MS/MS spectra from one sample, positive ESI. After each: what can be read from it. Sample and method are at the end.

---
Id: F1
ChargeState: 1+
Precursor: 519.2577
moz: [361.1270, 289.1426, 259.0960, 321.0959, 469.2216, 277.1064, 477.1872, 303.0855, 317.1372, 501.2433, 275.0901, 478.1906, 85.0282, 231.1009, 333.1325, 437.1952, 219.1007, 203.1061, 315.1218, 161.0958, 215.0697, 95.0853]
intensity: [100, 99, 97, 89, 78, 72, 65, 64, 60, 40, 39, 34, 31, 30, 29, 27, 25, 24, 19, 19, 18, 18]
Ion formula C28H39O9+; adduct and structure open. Confidence 0.91. It comes off at 288 s.
Peaks: 85.0282 = C4H5O2+; 95.0853 = C7H11+; 161.0958 = C11H13O+; 203.1061 = C13H15O2+; 215.0697 = C13H11O3+; 219.1007 = C13H15O3+; 231.1009 = C14H15O3+; 259.0960 = C15H15O4+; 275.0901 = C15H15O5+; 277.1064 = C15H17O5+; 289.1426 = C17H21O4+; 303.0855 = C16H15O6+; 315.1218 = C18H19O5+; 317.1372 = C18H21O5+; 321.0959 = C16H17O7+; 333.1325 = C18H21O6+; 361.1270 = C19H21O7+; 437.1952 = C26H29O6+ (loss of C2H10O3); 469.2216 = C27H33O7+ (loss of CH6O2)

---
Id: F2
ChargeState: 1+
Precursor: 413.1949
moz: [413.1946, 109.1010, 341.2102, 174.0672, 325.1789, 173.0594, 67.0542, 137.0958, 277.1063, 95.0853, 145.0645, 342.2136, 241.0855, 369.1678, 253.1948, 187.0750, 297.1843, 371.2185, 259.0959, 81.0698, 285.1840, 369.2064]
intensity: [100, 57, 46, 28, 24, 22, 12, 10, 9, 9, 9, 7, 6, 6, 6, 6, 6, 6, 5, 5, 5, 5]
Ion formula C24H29O6+; adduct and structure open. Confidence 0.94. It comes off at 289 s.
Peaks: 67.0542 = C5H7+; 81.0698 = C6H9+; 95.0853 = C7H11+; 109.1010 = C8H13+; 137.0958 = C9H13O+; 145.0645 = C10H9O+; 173.0594 = C11H9O2+; 174.0672 = C11H10O2+•; 187.0750 = C12H11O2+; 241.0855 = C15H13O3+; 253.1948 = C19H25+; 259.0959 = C15H15O4+; 277.1063 = C15H17O5+; 285.1840 = C19H25O2+; 297.1843 = C20H25O2+; 325.1789 = C21H25O3+ (loss of C3H4O3); 341.2102 = C22H29O3+ (loss of C2O3); 369.1678 = C22H25O5+ (loss of C2H4O); 369.2064 = C23H29O4+ (loss of CO2); 413.1946 = C24H29O6+ precursor

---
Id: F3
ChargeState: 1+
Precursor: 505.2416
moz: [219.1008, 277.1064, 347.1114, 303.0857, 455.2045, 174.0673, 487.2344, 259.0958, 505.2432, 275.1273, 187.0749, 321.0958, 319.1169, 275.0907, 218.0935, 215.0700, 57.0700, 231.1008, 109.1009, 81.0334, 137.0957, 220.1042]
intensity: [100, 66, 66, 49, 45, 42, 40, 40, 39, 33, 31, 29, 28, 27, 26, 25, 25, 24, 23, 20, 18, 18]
C27H37O9+; most likely C27H36O9 as [M+H]+. No structure assigned. Confidence 0.84. It comes off at 263 s.
Peaks: 57.0700 = C4H9+; 81.0334 = C5H5O+; 109.1009 = C8H13+; 137.0957 = C9H13O+; 174.0673 = C11H10O2+•; 187.0749 = C12H11O2+; 215.0700 = C13H11O3+; 218.0935 = C13H14O3+•; 219.1008 = C13H15O3+; 231.1008 = C14H15O3+; 259.0958 = C15H15O4+; 275.0907 = C15H15O5+; 275.1273 = C16H19O4+; 277.1064 = C15H17O5+; 303.0857 = C16H15O6+; 319.1169 = C17H19O6+; 321.0958 = C16H17O7+; 347.1114 = C18H19O7+; 455.2045 = C26H31O7+ (loss of CH6O2); 505.2432 = C27H37O9+ precursor

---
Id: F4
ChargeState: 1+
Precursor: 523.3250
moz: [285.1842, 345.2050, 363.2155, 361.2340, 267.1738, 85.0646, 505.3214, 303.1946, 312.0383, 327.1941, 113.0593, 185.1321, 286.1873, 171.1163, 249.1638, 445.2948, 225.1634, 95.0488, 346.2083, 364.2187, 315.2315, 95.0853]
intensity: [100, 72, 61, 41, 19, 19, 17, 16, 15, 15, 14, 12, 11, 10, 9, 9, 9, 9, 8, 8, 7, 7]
C29H47O8+; most likely C29H46O8 as [M+H]+. No structure assigned. Confidence 0.99. It comes off at 298 s.
Peaks: 85.0646 = C5H9O+; 95.0488 = C6H7O+; 95.0853 = C7H11+; 113.0593 = C6H9O2+; 171.1163 = C13H15+; 185.1321 = C14H17+; 225.1634 = C17H21+; 249.1638 = C19H21+; 267.1738 = C19H23O+; 285.1842 = C19H25O2+; 303.1946 = C19H27O3+; 315.2315 = C21H31O2+; 345.2050 = C21H29O4+; 363.2155 = C21H31O5+; 445.2948 = C27H41O5+ (loss of C2H6O3)

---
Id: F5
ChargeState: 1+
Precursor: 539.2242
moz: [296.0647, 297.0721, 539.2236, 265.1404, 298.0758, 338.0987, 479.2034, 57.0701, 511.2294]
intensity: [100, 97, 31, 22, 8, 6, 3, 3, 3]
C28H36NaO9+; most likely C28H36O9 as [M+Na]+. No structure assigned. Confidence 0.97. It comes off at 293 s.
Peaks: 265.1404 = C13H22NaO4+; 296.0647 = C15H13NaO5+•; 297.0721 = C15H14NaO5+; 539.2236 = C28H36NaO9+ precursor

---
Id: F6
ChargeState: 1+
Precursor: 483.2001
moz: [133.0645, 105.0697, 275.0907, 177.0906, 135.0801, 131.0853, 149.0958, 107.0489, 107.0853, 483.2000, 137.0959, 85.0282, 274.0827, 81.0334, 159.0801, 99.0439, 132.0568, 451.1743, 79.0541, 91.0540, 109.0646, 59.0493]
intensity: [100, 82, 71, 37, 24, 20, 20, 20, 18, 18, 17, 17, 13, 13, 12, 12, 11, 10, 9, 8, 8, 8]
Ion formula C27H31O8+; adduct and structure open. Confidence 0.99. It comes off at 281 s.
Peaks: 59.0493 = C3H7O+; 79.0541 = C6H7+; 81.0334 = C5H5O+; 85.0282 = C4H5O2+; 91.0540 = C7H7+; 99.0439 = C5H7O2+; 105.0697 = C8H9+; 107.0489 = C7H7O+; 107.0853 = C8H11+; 109.0646 = C7H9O+; 131.0853 = C10H11+; 132.0568 = C9H8O+•; 133.0645 = C9H9O+; 135.0801 = C9H11O+; 137.0959 = C9H13O+; 149.0958 = C10H13O+; 159.0801 = C11H11O+; 177.0906 = C11H13O2+; 274.0827 = C15H14O5+•; 275.0907 = C15H15O5+; 451.1743 = C26H27O7+ (loss of CH4O); 483.2000 = C27H31O8+ precursor

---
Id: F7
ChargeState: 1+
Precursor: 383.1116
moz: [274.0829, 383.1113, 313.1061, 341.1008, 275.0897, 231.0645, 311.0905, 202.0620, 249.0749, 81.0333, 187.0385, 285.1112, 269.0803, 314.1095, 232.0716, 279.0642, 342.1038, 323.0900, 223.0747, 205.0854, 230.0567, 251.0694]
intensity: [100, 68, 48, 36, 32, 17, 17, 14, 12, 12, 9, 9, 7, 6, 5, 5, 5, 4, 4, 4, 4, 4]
Ion formula C21H19O7+; adduct and structure open. Confidence 0.94. It comes off at 248 s.
Peaks: 81.0333 = C5H5O+; 187.0385 = C11H7O3+; 202.0620 = C12H10O3+•; 205.0854 = C12H13O3+; 223.0747 = C15H11O2+; 231.0645 = C13H11O4+; 249.0749 = C13H13O5+; 269.0803 = C16H13O4+; 274.0829 = C15H14O5+•; 279.0642 = C17H11O4+; 285.1112 = C17H17O4+ (loss of C4H2O3); 311.0905 = C18H15O5+ (loss of C3H4O2); 313.1061 = C18H17O5+ (loss of C3H2O2); 323.0900 = C19H15O5+ (loss of C2H4O2); 341.1008 = C19H17O6+ (loss of C2H2O); 383.1113 = C21H19O7+ precursor

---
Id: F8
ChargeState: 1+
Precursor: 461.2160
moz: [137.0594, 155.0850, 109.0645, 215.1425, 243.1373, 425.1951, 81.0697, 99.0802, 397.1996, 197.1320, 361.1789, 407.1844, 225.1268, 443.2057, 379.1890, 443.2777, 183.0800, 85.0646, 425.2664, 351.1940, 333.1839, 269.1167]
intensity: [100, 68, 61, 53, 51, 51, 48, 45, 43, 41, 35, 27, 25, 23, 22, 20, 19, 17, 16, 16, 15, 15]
Ion formula C25H33O8+; adduct and structure open. Confidence 1.00. It comes off at 301 s.
Peaks: 81.0697 = C6H9+; 85.0646 = C5H9O+; 99.0802 = C6H11O+; 109.0645 = C7H9O+; 137.0594 = C8H9O2+; 155.0850 = C12H11+; 183.0800 = C13H11O+; 197.1320 = C15H17+; 215.1425 = C15H19O+; 225.1268 = C16H17O+; 243.1373 = C16H19O2+; 269.1167 = C17H17O3+; 333.1839 = C23H25O2+; 351.1940 = C23H27O3+; 361.1789 = C24H25O3+; 379.1890 = C24H27O4+ (loss of CH6O4); 397.1996 = C24H29O5+ (loss of CH2O2 + H2O); 407.1844 = C25H27O5+ (loss of 3 H2O); 425.1951 = C25H29O6+ (loss of 2 H2O); 443.2057 = C25H31O7+ (loss of H2O)

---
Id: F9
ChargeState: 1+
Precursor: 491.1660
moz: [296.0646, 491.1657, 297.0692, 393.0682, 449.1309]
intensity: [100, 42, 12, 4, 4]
Ion formula C26H28NaO8+; adduct and structure open. This ion alone may not settle the call. Confidence 0.92. It comes off at 249 s.
Peaks: 296.0646 = C15H13NaO5+•; 491.1657 = C26H28NaO8+ precursor

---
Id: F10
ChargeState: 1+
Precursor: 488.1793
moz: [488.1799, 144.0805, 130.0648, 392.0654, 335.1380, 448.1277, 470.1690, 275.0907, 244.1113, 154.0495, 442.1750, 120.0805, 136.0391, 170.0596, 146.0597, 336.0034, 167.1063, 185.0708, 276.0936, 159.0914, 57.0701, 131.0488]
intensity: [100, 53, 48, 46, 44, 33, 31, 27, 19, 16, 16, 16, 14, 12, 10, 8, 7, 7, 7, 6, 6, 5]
C27H26N3O6+; most likely C27H25N3O6 as [M+H]+. No structure assigned. Likely class: Carboxylic acids and derivatives. Confidence 0.97. It comes off at 237 s.
Peaks: 57.0701 = C4H9+; 120.0805 = C8H10N+; 130.0648 = C9H8N+; 131.0488 = C9H7O+; 136.0391 = C7H6NO2+; 144.0805 = C10H10N+; 146.0597 = C9H8NO+; 154.0495 = C7H8NO3+; 159.0914 = C10H11N2+; 167.1063 = C10H15O2+; 170.0596 = C11H8NO+; 185.0708 = C11H9N2O+; 244.1113 = C18H14N+; 275.0907 = C15H15O5+; 335.1380 = C20H19N2O3+; 442.1750 = C26H24N3O4+ (loss of CH2O2); 470.1690 = C27H24N3O5+ (loss of H2O); 488.1799 = C27H26N3O6+ precursor

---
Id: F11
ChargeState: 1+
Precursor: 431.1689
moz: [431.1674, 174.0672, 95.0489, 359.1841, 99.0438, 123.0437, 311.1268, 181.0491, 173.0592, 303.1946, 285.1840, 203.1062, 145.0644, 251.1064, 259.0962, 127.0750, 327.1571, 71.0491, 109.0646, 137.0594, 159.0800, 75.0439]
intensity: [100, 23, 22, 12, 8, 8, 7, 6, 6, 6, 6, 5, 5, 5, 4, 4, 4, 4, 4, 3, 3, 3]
Ion formula probably C23H27O8+. Confidence 0.79. It comes off at 256 s.
Peaks: 71.0491 = C4H7O+; 75.0439 = C3H7O2+; 95.0489 = C6H7O+; 99.0438 = C5H7O2+; 109.0646 = C7H9O+; 123.0437 = C7H7O2+; 127.0750 = C7H11O2+; 137.0594 = C8H9O2+; 145.0644 = C10H9O+; 159.0800 = C11H11O+; 173.0592 = C11H9O2+; 174.0672 = C11H10O2+•; 181.0491 = C9H9O4+; 203.1062 = C13H15O2+; 251.1064 = C17H15O2+; 259.0962 = C15H15O4+; 285.1840 = C19H25O2+; 311.1268 = C19H19O4+; 359.1841 = C21H27O5+ (loss of C2O3); 431.1674 = C23H27O8+ precursor

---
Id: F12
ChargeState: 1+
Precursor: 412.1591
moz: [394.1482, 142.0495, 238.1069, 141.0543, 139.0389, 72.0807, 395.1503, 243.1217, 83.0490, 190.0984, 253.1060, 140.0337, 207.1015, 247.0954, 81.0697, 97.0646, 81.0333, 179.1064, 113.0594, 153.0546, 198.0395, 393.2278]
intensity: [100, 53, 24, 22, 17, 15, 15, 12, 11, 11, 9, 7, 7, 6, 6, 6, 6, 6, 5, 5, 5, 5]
C19H26NO9+; most likely C19H25NO9 as [M+H]+. No structure assigned. Confidence 0.89. It comes off at 231 s.
Peaks: 72.0807 = C4H10N+; 81.0333 = C5H5O+; 81.0697 = C6H9+; 83.0490 = C5H7O+; 97.0646 = C6H9O+; 113.0594 = C6H9O2+; 139.0389 = C7H7O3+; 140.0337 = C6H6NO3+; 141.0543 = C7H9O3+; 142.0495 = C6H8NO3+; 153.0546 = C8H9O3+; 179.1064 = C11H15O2+; 190.0984 = C12H14O2+•; 198.0395 = C8H8NO5+; 207.1015 = C12H15O3+; 238.1069 = C12H16NO4+; 243.1217 = C12H19O5+; 247.0954 = C14H15O4+; 253.1060 = C13H17O5+; 394.1482 = C19H24NO8+ (loss of H2O)

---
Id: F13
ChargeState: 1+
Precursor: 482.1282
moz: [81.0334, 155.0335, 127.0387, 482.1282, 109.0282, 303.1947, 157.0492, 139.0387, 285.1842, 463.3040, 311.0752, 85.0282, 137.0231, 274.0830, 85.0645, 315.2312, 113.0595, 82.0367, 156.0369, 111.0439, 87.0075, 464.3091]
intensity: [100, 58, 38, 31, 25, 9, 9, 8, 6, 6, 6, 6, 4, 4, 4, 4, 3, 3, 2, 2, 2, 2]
Ion formula probably C21H24NO12+. Confidence 0.53. It comes off at 264 s.
Peaks: 81.0334 = C5H5O+; 85.0282 = C4H5O2+; 85.0645 = C5H9O+; 109.0282 = C6H5O2+; 127.0387 = C6H7O3+; 137.0231 = C7H5O3+; 139.0387 = C7H7O3+; 155.0335 = C7H7O4+; 157.0492 = C7H9O4+; 311.0752 = C14H15O8+; 482.1282 = C21H24NO12+ precursor
Ranked candidates for C21H20O12 [M+NH4]+: O=C(OC1CC(O)(C(=O)O)CC(OC(=O)c2ccc(O)c(O)c2)C1O)c1ccc(O)c(O)c1 0.10; O=C(OC1CC(O)(C(=O)O)CC(O)C1OC(=O)c1ccc(O)c(O)c1)c1ccc(O)c(O)c1 0.06; something else 0.84

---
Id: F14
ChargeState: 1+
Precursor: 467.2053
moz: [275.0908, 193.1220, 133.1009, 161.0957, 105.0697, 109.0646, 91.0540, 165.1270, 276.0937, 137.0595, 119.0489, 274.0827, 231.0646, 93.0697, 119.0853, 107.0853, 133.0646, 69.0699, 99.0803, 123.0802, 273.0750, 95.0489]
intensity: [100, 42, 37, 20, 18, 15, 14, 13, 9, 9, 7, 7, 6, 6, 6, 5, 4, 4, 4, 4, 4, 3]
Ion formula probably C27H31O7+. Confidence 0.77. It comes off at 292 s.
Peaks: 69.0699 = C5H9+; 91.0540 = C7H7+; 93.0697 = C7H9+; 105.0697 = C8H9+; 107.0853 = C8H11+; 109.0646 = C7H9O+; 119.0489 = C8H7O+; 119.0853 = C9H11+; 133.0646 = C9H9O+; 133.1009 = C10H13+; 137.0595 = C8H9O2+; 161.0957 = C11H13O+; 165.1270 = C11H17O+; 193.1220 = C12H17O2+; 231.0646 = C13H11O4+; 275.0908 = C15H15O5+

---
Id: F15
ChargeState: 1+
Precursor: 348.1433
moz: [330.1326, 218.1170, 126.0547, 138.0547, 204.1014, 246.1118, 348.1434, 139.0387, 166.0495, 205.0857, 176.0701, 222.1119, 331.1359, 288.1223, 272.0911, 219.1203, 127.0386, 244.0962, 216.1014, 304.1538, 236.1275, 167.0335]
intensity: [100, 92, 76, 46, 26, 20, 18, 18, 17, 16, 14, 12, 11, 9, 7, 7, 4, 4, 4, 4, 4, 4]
C18H22NO6+; most likely C18H21NO6 as [M+H]+. No structure assigned. Confidence 0.99. It comes off at 244 s.
Peaks: 126.0547 = C6H8NO2+; 127.0386 = C6H7O3+; 138.0547 = C7H8NO2+; 139.0387 = C7H7O3+; 166.0495 = C8H8NO3+; 176.0701 = C10H10NO2+; 204.1014 = C12H14NO2+; 205.0857 = C12H13O3+; 216.1014 = C13H14NO2+; 218.1170 = C13H16NO2+; 222.1119 = C12H16NO3+; 236.1275 = C13H18NO3+; 244.0962 = C14H14NO3+; 246.1118 = C14H16NO3+; 272.0911 = C15H14NO4+ (loss of C3H8O2); 288.1223 = C16H18NO4+ (loss of C2H4O2); 304.1538 = C17H22NO4+ (loss of CO2); 330.1326 = C18H20NO5+ (loss of H2O); 348.1434 = C18H22NO6+ precursor

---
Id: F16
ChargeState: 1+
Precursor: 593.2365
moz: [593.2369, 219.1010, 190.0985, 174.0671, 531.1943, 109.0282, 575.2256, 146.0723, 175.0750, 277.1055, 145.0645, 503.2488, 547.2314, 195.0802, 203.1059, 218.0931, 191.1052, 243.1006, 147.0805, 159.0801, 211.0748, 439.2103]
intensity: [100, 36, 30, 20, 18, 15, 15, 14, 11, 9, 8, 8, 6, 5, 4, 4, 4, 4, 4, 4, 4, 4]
C33H37O10+ fits the precursor and fragments; [M+H]+ of C33H36O10. Structure not assigned. It comes off at 276 s.
Peaks: 109.0282 = C6H5O2+; 145.0645 = C10H9O+; 146.0723 = C10H10O+•; 147.0805 = C10H11O+; 159.0801 = C11H11O+; 174.0671 = C11H10O2+•; 175.0750 = C11H11O2+; 190.0985 = C12H14O2+•; 195.0802 = C14H11O+; 203.1059 = C13H15O2+; 211.0748 = C14H11O2+; 218.0931 = C13H14O3+•; 219.1010 = C13H15O3+; 243.1006 = C15H15O3+; 277.1055 = C15H17O5+; 439.2103 = C26H31O6+; 547.2314 = C32H35O8+ (loss of CH2O2); 575.2256 = C33H35O9+ (loss of H2O); 593.2369 = C33H37O10+ precursor

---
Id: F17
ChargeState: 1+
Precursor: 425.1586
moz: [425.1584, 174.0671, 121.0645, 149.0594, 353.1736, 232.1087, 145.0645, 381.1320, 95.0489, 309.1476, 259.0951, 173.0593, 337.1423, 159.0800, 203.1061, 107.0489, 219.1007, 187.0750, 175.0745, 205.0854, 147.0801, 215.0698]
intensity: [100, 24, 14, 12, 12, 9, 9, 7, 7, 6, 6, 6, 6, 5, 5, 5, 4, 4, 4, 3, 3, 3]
C24H25O7+; most likely C24H24O7 as [M+H]+. No structure assigned. Confidence 0.77. It comes off at 255 s.
Peaks: 95.0489 = C6H7O+; 107.0489 = C7H7O+; 121.0645 = C8H9O+; 145.0645 = C10H9O+; 147.0801 = C10H11O+; 149.0594 = C9H9O2+; 159.0800 = C11H11O+; 173.0593 = C11H9O2+; 174.0671 = C11H10O2+•; 175.0745 = C11H11O2+; 187.0750 = C12H11O2+; 203.1061 = C13H15O2+; 205.0854 = C12H13O3+; 215.0698 = C13H11O3+; 219.1007 = C13H15O3+; 232.1087 = C14H16O3+•; 259.0951 = C15H15O4+; 309.1476 = C20H21O3+; 337.1423 = C21H21O4+ (loss of C3H4O3); 353.1736 = C22H25O4+ (loss of C2O3); 381.1320 = C22H21O6+ (loss of C2H4O); 425.1584 = C24H25O7+ precursor

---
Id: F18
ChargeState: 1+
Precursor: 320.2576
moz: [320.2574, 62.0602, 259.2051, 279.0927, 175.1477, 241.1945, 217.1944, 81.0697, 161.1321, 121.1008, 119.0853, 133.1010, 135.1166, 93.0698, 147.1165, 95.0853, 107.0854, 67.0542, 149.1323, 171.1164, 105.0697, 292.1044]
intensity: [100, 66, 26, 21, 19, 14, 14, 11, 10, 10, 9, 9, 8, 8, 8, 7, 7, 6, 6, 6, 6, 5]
Level 3: NAE 18:4 | C20H33NO2 | [M+H]+. It comes off at 300 s.
Peaks: 62.0602 = C2H8NO+; 67.0542 = C5H7+; 81.0697 = C6H9+; 93.0698 = C7H9+; 95.0853 = C7H11+; 105.0697 = C8H9+; 107.0854 = C8H11+; 119.0853 = C9H11+; 121.1008 = C9H13+; 133.1010 = C10H13+; 135.1166 = C10H15+; 147.1165 = C11H15+; 149.1323 = C11H17+; 161.1321 = C12H17+; 171.1164 = C13H15+; 175.1477 = C13H19+; 217.1944 = C16H25+; 241.1945 = C18H25+ (loss of C2H9NO2); 259.2051 = C18H27O+ (loss of C2H7NO); 320.2574 = C20H34NO2+ precursor

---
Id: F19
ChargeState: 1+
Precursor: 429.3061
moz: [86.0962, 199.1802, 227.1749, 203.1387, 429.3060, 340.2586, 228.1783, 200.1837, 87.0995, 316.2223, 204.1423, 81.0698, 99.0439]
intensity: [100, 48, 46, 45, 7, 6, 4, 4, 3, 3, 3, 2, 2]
C21H41N4O5+; most likely C21H40N4O5 as [M+H]+. No structure assigned. Likely class: Polypeptides. Confidence 0.99. It comes off at 253 s.
Peaks: 86.0962 = C5H12N+; 199.1802 = C11H23N2O+; 203.1387 = C9H19N2O3+; 227.1749 = C12H23N2O2+; 340.2586 = C18H34N3O3+ (loss of C3H7NO2); 429.3060 = C21H41N4O5+ precursor

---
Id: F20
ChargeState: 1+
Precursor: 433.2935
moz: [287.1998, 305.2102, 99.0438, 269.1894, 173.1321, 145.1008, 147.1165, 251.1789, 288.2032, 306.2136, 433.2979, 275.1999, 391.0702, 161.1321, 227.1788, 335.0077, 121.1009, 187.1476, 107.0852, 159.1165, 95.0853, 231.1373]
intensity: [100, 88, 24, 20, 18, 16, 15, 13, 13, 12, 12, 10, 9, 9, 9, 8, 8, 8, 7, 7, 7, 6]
Ion formula C26H41O5+; adduct and structure open. Confidence 0.99. It comes off at 283 s.
Peaks: 95.0853 = C7H11+; 99.0438 = C5H7O2+; 107.0852 = C8H11+; 121.1009 = C9H13+; 145.1008 = C11H13+; 147.1165 = C11H15+; 159.1165 = C12H15+; 161.1321 = C12H17+; 173.1321 = C13H17+; 187.1476 = C14H19+; 227.1788 = C17H23+; 231.1373 = C15H19O2+; 269.1894 = C19H25O+; 275.1999 = C18H27O2+; 287.1998 = C19H27O2+; 305.2102 = C19H29O3+; 433.2979 = C26H41O5+ precursor

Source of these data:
Organism listed for the study: Alternaria
Acquired on: Q Exactive
Method: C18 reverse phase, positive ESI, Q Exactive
Extract: ethyl acetate
Data set: Chemical and Genetic Fungal Diversity
Repository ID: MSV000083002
